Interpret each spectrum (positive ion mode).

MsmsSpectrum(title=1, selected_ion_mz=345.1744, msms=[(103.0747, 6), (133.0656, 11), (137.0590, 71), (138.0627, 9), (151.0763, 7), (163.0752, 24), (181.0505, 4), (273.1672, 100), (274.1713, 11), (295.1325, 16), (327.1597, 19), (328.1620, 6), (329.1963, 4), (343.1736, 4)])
No annotation. Retention time: 204 s.

MsmsSpectrum(title=2, selected_ion_mz=143.1060, z="1+", msms=[(97.1013, 63, "C7H13+"), (107.0838, 10), (125.0951, 100, "C8H13O+"), (143.1057, 90, "C8H15O2+ (precursor)")])
Composition C8H15O2+; not identified further. Possibly formed in the source. Estimated probability 0.97. Retention time: 167 s.

MsmsSpectrum(title=3, selected_ion_mz=189.1114, z="1+", msms=[(97.1014, 6, "C7H13+"), (107.0863, 1, "C8H11+"), (125.0952, 13, "C8H13O+"), (126.0977, 1), (135.0808, 1, "C9H11O+"), (143.1062, 2, "C8H15O2+"), (153.0918, 2, "C9H13O2+"), (171.1007, 15, "C9H15O3+"), (172.1056, 1), (189.1112, 100, "C9H17O4+ (precursor)")])
[M+H]+ of Azelaic acid (C9H16O4); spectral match. O=C(O)CCCCCCCC(=O)O. Class: Fatty Acyls. Retention time: 192 s.

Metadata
Source given for the study: Homo sapiens
Instrument: maXis
Study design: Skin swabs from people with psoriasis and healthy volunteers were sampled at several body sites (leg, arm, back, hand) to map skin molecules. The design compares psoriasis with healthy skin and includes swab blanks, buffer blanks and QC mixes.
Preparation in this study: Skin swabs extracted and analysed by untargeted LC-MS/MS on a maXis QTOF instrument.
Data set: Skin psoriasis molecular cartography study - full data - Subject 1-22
Keywords: Skin, Psoriasis
Repository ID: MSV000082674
